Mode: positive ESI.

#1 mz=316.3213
• (57.0707, 9) C4H9+
• (70.0659, 6)
• (71.0863, 8) C5H11+
• (85.1018, 6) C6H13+
• (88.0763, 23)
• (106.0866, 58)
• (107.0899, 3)
• (298.3100, 2)
• (316.3208, 100) C19H42NO2+ (precursor)
What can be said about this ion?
Composition C19H42NO2+; not identified further. Estimated probability 1.00. tR 13.5 min.

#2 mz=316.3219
• (57.0707, 2) C4H9+
• (70.0659, 3) C4H8N+
• (71.0863, 2) C5H11+
• (74.0971, 1)
• (85.1017, 1) C6H13+
• (88.0763, 9) C4H10NO+
• (102.0918, 2) C5H12NO+
• (106.0866, 13) C4H12NO2+
• (107.0906, 1)
• (173.0599, 1)
• (272.2948, 1) C17H38NO+ (loss of C2H4O)
• (298.3102, 8) C19H40NO+ (loss of H2O)
• (299.3138, 2)
• (316.3208, 100) C19H42NO2+ (precursor)
Best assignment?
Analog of Lauryldiethanolamine (CCCCCCCCCCCCN(CCO)CCO); mass difference +42.0470, +C3H6. (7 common, 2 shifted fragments) So [M+H]+ of C19H41NO2. The scaffold is a hypothesis. tR 13.8 min.

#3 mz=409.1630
• (57.0708, 1) C4H9+
• (74.0972, 4)
• (89.0606, 1)
• (105.0706, 1) C8H9+
• (113.0599, 1) C6H9O2+
• (171.1381, 11) C10H19O2+
• (172.1411, 1)
• (289.1046, 3) C14H18NaO5+
• (290.1078, 1)
• (409.1620, 100) C22H26NaO6+ (precursor)
Which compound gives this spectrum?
C22H26NaO6+; most likely C22H26O6 as [M+Na]+. No structure assigned. This ion alone may not settle the call. Estimated probability 0.91. tR 13.4 min.

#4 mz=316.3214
• (57.0707, 7) C4H9+
• (70.0659, 5)
• (71.0863, 7) C5H11+
• (85.1018, 5) C6H13+
• (88.0763, 21)
• (106.0866, 51)
• (107.0899, 3)
• (298.3101, 3)
• (316.3207, 100) C19H42NO2+ (precursor)
Best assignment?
Composition C19H42NO2+; not identified further. Estimated probability 1.00. tR 13.6 min.

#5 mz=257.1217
• (57.0708, 59) C4H9+
• (98.9847, 10)
• (105.0705, 7) C8H9+
• (107.0860, 6) C8H11+
• (109.1015, 6) C8H13+
• (127.0215, 6) C6H7OS+
• (149.0962, 10) C10H13O+
• (153.0911, 12) C9H13O2+
• (155.0161, 25) C7H7O2S+
• (173.0268, 17) C7H9O3S+ (loss of C6H12)
• (209.1537, 14) C13H21O2+ (loss of OS)
• (211.0788, 100) C11H15O2S+ (loss of C2H6O)
• (212.0820, 15)
• (229.0894, 9) C11H17O3S+ (loss of C2H4)
What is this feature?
C13H21O3S+; most likely C13H20O3S as [M+H]+. No structure assigned. Estimated probability 0.95. tR 14.0 min.

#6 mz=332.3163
• (56.0504, 26) C3H6N+
• (57.0708, 26) C4H9+
• (58.0660, 28) C3H8N+
• (60.0452, 5) C2H6NO+
• (71.0863, 26) C5H11+
• (74.0608, 51) C3H8NO+
• (85.1018, 19) C6H13+
• (86.0607, 11) C4H8NO+
• (98.9847, 9)
• (118.0866, 13) C5H12NO2+
• (122.0815, 100) C4H12NO3+
• (284.2946, 22) C18H38NO+ (loss of CH4O2)
• (285.2980, 5)
• (332.3156, 41) C19H42NO3+ (precursor)
What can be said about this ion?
Composition C19H42NO3+; not identified further. Estimated probability 0.95. tR 13.7 min.

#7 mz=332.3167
• (56.0504, 10) C3H6N+
• (57.0707, 6) C4H9+
• (58.0660, 11) C3H8N+
• (71.0863, 6) C5H11+
• (74.0608, 21) C3H8NO+
• (85.1018, 4) C6H13+
• (88.0763, 10) C4H10NO+
• (98.9847, 16)
• (118.0866, 9) C5H12NO2+
• (122.0815, 26) C4H12NO3+
• (284.2947, 85) C18H38NO+ (loss of CH4O2)
• (285.2980, 19)
• (314.3051, 7) C19H40NO2+ (loss of H2O)
• (332.3158, 100) C19H42NO3+ (precursor)
Annotation?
Composition C19H42NO3+; not identified further. Likely class: Organonitrogen compounds. Estimated probability 0.97. tR 13.8 min.
Ranked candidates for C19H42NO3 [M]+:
CCCCCCCCCCCCCCC[N+](O)(CCO)CCO (in silico), p=0.14
none of these, p=0.86

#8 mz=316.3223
• (57.0707, 4) C4H9+
• (70.0659, 3)
• (71.0863, 3) C5H11+
• (81.0706, 1) C6H9+
• (85.1019, 2) C6H13+
• (88.0763, 10)
• (95.0860, 1) C7H11+
• (102.0919, 2)
• (105.0340, 2)
• (106.0867, 19)
• (173.0599, 4)
• (298.3101, 7)
• (299.3131, 2)
• (316.3208, 100) C19H42NO2+ (precursor)
What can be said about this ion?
Composition C19H42NO2+; not identified further. Estimated probability 1.00. tR 13.9 min.

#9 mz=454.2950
• (57.0707, 30) C4H9+
• (58.0660, 37) C3H8N+
• (69.0706, 15) C5H9+
• (70.0659, 23) C4H8N+
• (71.0863, 24) C5H11+
• (81.0705, 20) C6H9+
• (83.0862, 23) C6H11+
• (85.1018, 22) C6H13+
• (95.0862, 29) C7H11+
• (97.1017, 13) C7H13+
• (109.1016, 24) C8H13+
• (115.0870, 68)
• (313.2735, 100) C19H37O3+
• (314.2767, 24)
Which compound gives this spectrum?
LPE 16:0, C21H44NO7P, [M+H]+; lysophosphatidylethanolamine by its class-specific fragments. tR 14.6 min.

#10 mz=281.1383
• (57.0344, 10) C3H5O+
• (57.0708, 28) C4H9+
• (61.0292, 8) C2H5O2+
• (69.0343, 48) C4H5O+
• (71.0863, 29) C5H11+
• (83.0498, 13) C5H7O+
• (85.0290, 13) C4H5O2+
• (85.1018, 29) C6H13+
• (98.9847, 81)
• (107.0860, 62) C8H11+
• (111.0444, 10) C6H7O2+
• (135.0806, 100) C9H11O+
• (136.0839, 11)
• (149.0234, 17) C8H5O3+
Annotation?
Composition C15H21O5+; not identified further. Estimated probability 0.99. tR 14.3 min.

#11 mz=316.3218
• (57.0707, 2) C4H9+
• (70.0659, 2) C4H8N+
• (71.0863, 2) C5H11+
• (85.1017, 1) C6H13+
• (88.0763, 8) C4H10NO+
• (102.0918, 2) C5H12NO+
• (106.0866, 11) C4H12NO2+
• (272.2948, 1) C17H38NO+ (loss of C2H4O)
• (298.3102, 8) C19H40NO+ (loss of H2O)
• (299.3137, 2)
• (316.3207, 100) C19H42NO2+ (precursor)
Annotation?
Level 3: related to the [M+H]+ ion of Lauryldiethanolamine, CCCCCCCCCCCCN(CCO)CCO, with +C3H6 (+42.0470 Da). 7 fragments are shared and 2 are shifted. Ion C19H42NO2+, neutral C19H41NO2. Treat the relationship as a lead only. tR 13.7 min.

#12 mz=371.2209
• (57.0708, 53) C4H9+
• (71.0863, 59) C5H11+
• (74.0972, 43)
• (85.1019, 52) C6H13+
• (89.0604, 100) C4H9O2+
• (98.9847, 21) H4O4P+
• (101.0603, 28) C5H9O2+
• (111.0445, 19) C6H7O2+
• (124.9378, 23)
• (125.0002, 50) C2H6O4P+
• (129.0549, 34) C6H9O3+
• (133.0861, 32)
• (147.0652, 30) C6H11O4+
• (169.0257, 10)
Identity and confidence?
C16H36O7P+; most likely C16H35O7P as [M+H]+. No structure assigned. Estimated probability 0.93. tR 14.7 min.
Ranked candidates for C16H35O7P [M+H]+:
2-[2-(2-decoxyethoxy)ethoxy]ethyl dihydrogen phosphate, CCCCCCCCCCOCCOCCOCCOP(=O)(O)O (in silico), p=0.21
none of these, p=0.79

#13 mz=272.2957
• (57.0708, 21) C4H9+
• (58.0660, 11) C3H8N+
• (62.0609, 39) C2H8NO+
• (69.0707, 2) C5H9+
• (71.0863, 19) C5H11+
• (83.0861, 2) C6H11+
• (85.1018, 13) C6H13+
• (86.0969, 2) C5H12N+
• (95.0862, 3) C7H11+
• (107.0861, 2)
• (109.1014, 2) C8H13+
• (121.1012, 3)
• (254.2842, 7) C17H36N+ (loss of H2O)
• (272.2947, 100) C17H38NO+ (precursor)
Best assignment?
C17H38NO+; most likely C17H37NO as [M+H]+. No structure assigned. Estimated probability 0.92. tR 14.0 min.

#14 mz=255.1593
• (109.1016, 15) C8H13+
• (123.1171, 18) C9H15+
• (149.1325, 8) C11H17+
• (153.0910, 14) C9H13O2+
• (163.1482, 5) C12H19+ (loss of C2H4O4)
• (165.1639, 6) C12H21+ (loss of C2H2O4)
• (167.1067, 9) C10H15O2+ (loss of C4H8O2)
• (173.1326, 5) C13H17+ (loss of CH6O4)
• (191.1430, 21) C13H19O+ (loss of CH2O2 + H2O)
• (209.1536, 100) C13H21O2+ (loss of CH2O2)
• (210.1571, 16)
• (237.1484, 13) C14H21O3+ (loss of H2O)
• (253.1451, 23)
• (255.1591, 63) C14H23O4+ (precursor)
What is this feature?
C14H23O4+; most likely C14H22O4 as [M+H]+. No structure assigned. Estimated probability 0.96. tR 13.5 min.

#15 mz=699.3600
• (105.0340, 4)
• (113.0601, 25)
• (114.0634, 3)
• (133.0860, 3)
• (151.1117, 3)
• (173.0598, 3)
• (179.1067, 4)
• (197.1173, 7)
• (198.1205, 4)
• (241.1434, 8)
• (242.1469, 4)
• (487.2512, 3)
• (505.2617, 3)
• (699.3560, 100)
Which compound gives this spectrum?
Unknown. tR 13.4 min.

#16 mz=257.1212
• (57.0708, 50) C4H9+
• (105.0704, 7) C8H9+
• (127.0215, 7) C6H7OS+
• (149.0962, 9) C10H13O+
• (153.0911, 4) C9H13O2+
• (155.0162, 25) C7H7O2S+
• (173.0268, 16) C7H9O3S+ (loss of C6H12)
• (209.1538, 5) C13H21O2+ (loss of OS)
• (211.0788, 100) C11H15O2S+ (loss of C2H6O)
• (212.0820, 14)
• (229.0894, 9) C11H17O3S+ (loss of C2H4)
• (257.1207, 5) C13H21O3S+ (precursor)
Which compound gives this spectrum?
C13H21O3S+; most likely C13H20O3S as [M+H]+. No structure assigned. Estimated probability 0.95. tR 14.1 min.

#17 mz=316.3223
• (57.0707, 4) C4H9+
• (70.0659, 2)
• (71.0863, 3) C5H11+
• (81.0706, 2) C6H9+
• (85.1018, 2) C6H13+
• (88.0763, 9)
• (95.0861, 2) C7H11+
• (102.0918, 1)
• (105.0340, 2)
• (106.0867, 18)
• (173.0598, 3)
• (296.2945, 3)
• (298.3102, 6) C19H40NO+ (loss of H2O)
• (316.3208, 100) C19H42NO2+ (precursor)
What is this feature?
Composition C19H42NO2+; not identified further. Estimated probability 1.00. tR 13.9 min.

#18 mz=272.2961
• (57.0708, 12) C4H9+
• (58.0660, 71) C3H8N+
• (62.0608, 24) C2H8NO+
• (69.0707, 5) C5H9+
• (71.0863, 9) C5H11+
• (81.0705, 5) C6H9+
• (83.0862, 6) C6H11+
• (85.1018, 5) C6H13+
• (109.1017, 4) C8H13+
• (163.1482, 5)
• (180.1745, 4)
• (226.1804, 8)
• (254.2840, 12) C17H36N+ (loss of H2O)
• (272.2946, 100) C17H38NO+ (precursor)
Annotation?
Composition C17H38NO+; not identified further. Estimated probability 0.99. tR 14.5 min.

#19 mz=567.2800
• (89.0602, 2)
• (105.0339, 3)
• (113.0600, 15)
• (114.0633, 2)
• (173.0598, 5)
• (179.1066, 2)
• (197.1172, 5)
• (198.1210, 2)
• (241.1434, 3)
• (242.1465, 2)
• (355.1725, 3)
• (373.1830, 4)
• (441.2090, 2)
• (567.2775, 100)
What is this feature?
Unknown. tR 13.8 min.

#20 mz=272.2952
• (57.0707, 19) C4H9+
• (62.0608, 48) C2H8NO+
• (71.0863, 19) C5H11+
• (85.1018, 14) C6H13+
• (229.1587, 2)
• (254.2842, 2) C17H36N+ (loss of H2O)
• (272.2946, 100) C17H38NO+ (precursor)
What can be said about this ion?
C17H38NO+; most likely C17H37NO as [M+H]+. No structure assigned. Estimated probability 0.98. tR 13.6 min.
Ranked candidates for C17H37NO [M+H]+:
CCCCCCCCCCCCCC(C)NCCO (in silico), p=0.12
2-pentadecoxyethanamine, CCCCCCCCCCCCCCCOCCN, p=0.10
none of these, p=0.78

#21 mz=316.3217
• (57.0707, 2) C4H9+
• (70.0659, 3) C4H8N+
• (71.0863, 2) C5H11+
• (85.1018, 2) C6H13+
• (88.0763, 10) C4H10NO+
• (102.0918, 2) C5H12NO+
• (106.0866, 15) C4H12NO2+
• (107.0900, 1)
• (272.2947, 1) C17H38NO+ (loss of C2H4O)
• (277.1405, 1)
• (298.3102, 8) C19H40NO+ (loss of H2O)
• (299.3137, 2)
• (316.3208, 100) C19H42NO2+ (precursor)
Annotation?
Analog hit: Lauryldiethanolamine | CCCCCCCCCCCCN(CCO)CCO | [M+H]+ | delta +42.0470 | +C3H6. 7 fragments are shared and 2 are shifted. Likely C19H41NO2, observed as [M+H]+. Treat the relationship as a lead only. tR 13.7 min.

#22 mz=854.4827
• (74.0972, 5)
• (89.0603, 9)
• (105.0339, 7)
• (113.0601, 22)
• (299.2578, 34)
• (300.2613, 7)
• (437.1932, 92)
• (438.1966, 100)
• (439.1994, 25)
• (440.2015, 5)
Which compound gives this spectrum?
No annotation. tR 14.4 min.

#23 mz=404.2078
• (69.0343, 15) C4H5O+
• (83.0498, 5) C5H7O+
• (93.0705, 6) C7H9+
• (105.0703, 100) C8H9+
• (106.0735, 9)
• (111.0444, 6) C6H7O2+
• (119.0495, 4) C8H7O+
• (121.0651, 53) C8H9O+
• (122.0684, 5)
• (129.0548, 8) C6H9O3+
• (147.0652, 5) C6H11O4+
What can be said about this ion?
C22H30NO6+; most likely C22H26O6 as [M+NH4]+. No structure assigned. Estimated probability 0.98. tR 13.4 min.
Ranked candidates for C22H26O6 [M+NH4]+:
Cc1ccc(C2OC3COC(c4ccc(C)cc4)OC3C(C(O)CO)O2)cc1, p=0.29
Cc1ccc(C2OCC(C(O)C(O)C3COC(c4ccc(C)cc4)O3)O2)cc1, p=0.09
Cc1ccccc1C1OC2COC(c3ccccc3C)OC2C(C(O)CO)O1, p=0.04
Cc1ccc(C2OCC(C3OC(c4ccc(C)cc4)OC3C(O)CO)O2)cc1, p=0.03
none of these, p=0.55

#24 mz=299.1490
• (57.0708, 25) C4H9+
• (69.0343, 95) C4H5O+
• (83.0498, 34) C5H7O+
• (85.0291, 27) C4H5O2+
• (103.0394, 12) C4H7O3+
• (107.0860, 62) C8H11+
• (111.0444, 29) C6H7O2+
• (129.0549, 31) C6H9O3+
• (135.0806, 100) C9H11O+
• (136.0840, 12)
• (155.0162, 13)
• (211.0788, 89)
• (212.0821, 14)
• (257.1205, 15)
What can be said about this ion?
C15H23O6+; most likely C15H22O6 as [M+H]+. No structure assigned. Estimated probability 0.94. tR 14.2 min.
Ranked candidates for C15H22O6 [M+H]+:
Cc1ccc(C2OCC(O)C(C(O)C(O)CO)O2)cc1C, p=0.14
Cc1ccc(C2OC(CO)C(O)C(C(O)CO)O2)cc1C, p=0.11
Cc1ccc(C2OCC(O)C(C(O)C(O)CO)O2)c(C)c1, p=0.05
none of these, p=0.70

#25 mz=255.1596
• (57.0708, 14) C4H9+
• (95.0862, 12) C7H11+
• (98.9848, 32)
• (107.0859, 10) C8H11+
• (109.1015, 22) C8H13+
• (123.1171, 20) C9H15+
• (149.1327, 10) C11H17+
• (153.0912, 27) C9H13O2+
• (191.1432, 24) C13H19O+ (loss of CH2O2 + H2O)
• (209.1538, 100) C13H21O2+ (loss of CH2O2)
• (210.1570, 16)
• (237.1486, 12) C14H21O3+ (loss of H2O)
• (253.1339, 24)
• (255.1591, 54) C14H23O4+ (precursor)
Annotation?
C14H23O4+; most likely C14H22O4 as [M+H]+. No structure assigned. Estimated probability 0.95. tR 13.7 min.

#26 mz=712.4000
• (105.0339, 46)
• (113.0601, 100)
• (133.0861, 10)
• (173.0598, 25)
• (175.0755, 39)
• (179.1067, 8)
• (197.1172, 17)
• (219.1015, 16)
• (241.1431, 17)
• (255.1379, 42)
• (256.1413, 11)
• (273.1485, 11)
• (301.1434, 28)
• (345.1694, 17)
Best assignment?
Unknown. tR 14.7 min.

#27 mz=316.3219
• (57.0708, 2) C4H9+
• (70.0659, 2)
• (71.0863, 2) C5H11+
• (74.0971, 1)
• (85.1018, 2) C6H13+
• (88.0763, 8)
• (102.0919, 2)
• (105.0339, 1)
• (106.0867, 13)
• (173.0599, 1)
• (296.2951, 1)
• (298.3102, 7) C19H40NO+ (loss of H2O)
• (299.3139, 2)
• (316.3209, 100) C19H42NO2+ (precursor)
Annotation?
Composition C19H42NO2+; not identified further. Estimated probability 1.00. tR 13.8 min.

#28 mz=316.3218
• (57.0708, 7) C4H9+
• (69.0707, 3) C5H9+
• (71.0864, 7) C5H11+
• (81.0705, 6) C6H9+
• (83.0863, 3) C6H11+
• (85.1019, 3) C6H13+
• (88.0763, 10)
• (95.0862, 4) C7H11+
• (105.0340, 3)
• (106.0867, 21)
• (109.1017, 3) C8H13+
• (296.2950, 8)
• (298.3102, 6) C19H40NO+ (loss of H2O)
• (316.3210, 100) C19H42NO2+ (precursor)
Which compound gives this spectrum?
Composition C19H42NO2+; not identified further. Estimated probability 1.00. tR 14.1 min.

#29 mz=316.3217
• (57.0707, 5) C4H9+
• (70.0659, 4)
• (71.0863, 5) C5H11+
• (85.1018, 3) C6H13+
• (88.0763, 14)
• (106.0866, 35)
• (107.0900, 2)
• (298.3101, 5)
• (316.3207, 100) C19H42NO2+ (precursor)
Best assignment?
Composition C19H42NO2+; not identified further. Estimated probability 1.00. tR 13.6 min.

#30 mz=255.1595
• (98.9847, 8)
• (109.1016, 15) C8H13+
• (123.1171, 17) C9H15+
• (149.1326, 8) C11H17+
• (153.0910, 13)
• (165.1639, 6)
• (167.1067, 8)
• (173.1325, 4) C13H17+ (loss of CH6O4)
• (191.1430, 20) C13H19O+ (loss of CH2O2 + H2O)
• (209.1536, 100) C13H21O2+ (loss of CH2O2)
• (210.1569, 16)
• (237.1485, 12) C14H21O3+ (loss of H2O)
• (253.1407, 6)
• (255.1590, 63) C14H23O4+ (precursor)
What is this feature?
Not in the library, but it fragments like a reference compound (CC(C(=O)O)=C1CCC2(C)CCC(O)C(C)C2C1=O) offset by -12.0000 = -C. 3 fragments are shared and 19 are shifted. That gives C14H22O4 ([M+H]+). The formula is firmer than the structure. tR 13.6 min.

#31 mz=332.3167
• (56.0504, 12) C3H6N+
• (57.0707, 7) C4H9+
• (58.0660, 13) C3H8N+
• (71.0863, 7) C5H11+
• (74.0608, 23) C3H8NO+
• (85.1018, 5) C6H13+
• (88.0763, 13) C4H10NO+
• (98.9847, 10)
• (118.0866, 10) C5H12NO2+
• (122.0814, 27) C4H12NO3+
• (284.2946, 94) C18H38NO+ (loss of CH4O2)
• (285.2979, 21)
• (314.3051, 7) C19H40NO2+ (loss of H2O)
• (332.3156, 100) C19H42NO3+ (precursor)
Best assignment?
Composition C19H42NO3+; not identified further. Likely class: Organonitrogen compounds. Estimated probability 0.97. tR 13.8 min.

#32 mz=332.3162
• (56.0504, 25) C3H6N+
• (57.0707, 26) C4H9+
• (58.0660, 27) C3H8N+
• (60.0452, 4) C2H6NO+
• (71.0863, 25) C5H11+
• (74.0607, 49) C3H8NO+
• (85.1018, 18) C6H13+
• (86.0606, 10) C4H8NO+
• (98.9847, 13)
• (118.0866, 11) C5H12NO2+
• (122.0814, 100) C4H12NO3+
• (123.0850, 5)
• (284.2944, 9)
• (332.3156, 32) C19H42NO3+ (precursor)
What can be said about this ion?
Composition C19H42NO3+; not identified further. Likely class: Organonitrogen compounds. Estimated probability 0.95. tR 13.6 min.

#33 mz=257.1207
• (57.0708, 50) C4H9+
• (127.0215, 6) C6H7OS+
• (128.0709, 6)
• (149.0962, 9) C10H13O+
• (155.0162, 24) C7H7O2S+
• (173.0269, 16) C7H9O3S+ (loss of C6H12)
• (211.0789, 100) C11H15O2S+ (loss of C2H6O)
• (212.0821, 14)
• (213.0732, 4)
• (229.0894, 10) C11H17O3S+ (loss of C2H4)
• (257.1205, 5) C13H21O3S+ (precursor)
Which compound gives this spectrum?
C13H21O3S+; most likely C13H20O3S as [M+H]+. No structure assigned. Estimated probability 0.96. tR 14.2 min.

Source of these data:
Organism: Theonella swinhoei
Acquired on: Q Exactive
Study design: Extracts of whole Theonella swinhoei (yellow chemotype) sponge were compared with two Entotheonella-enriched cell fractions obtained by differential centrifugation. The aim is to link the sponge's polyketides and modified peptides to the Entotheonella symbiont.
Sample: strain: yellow chemotype
Title: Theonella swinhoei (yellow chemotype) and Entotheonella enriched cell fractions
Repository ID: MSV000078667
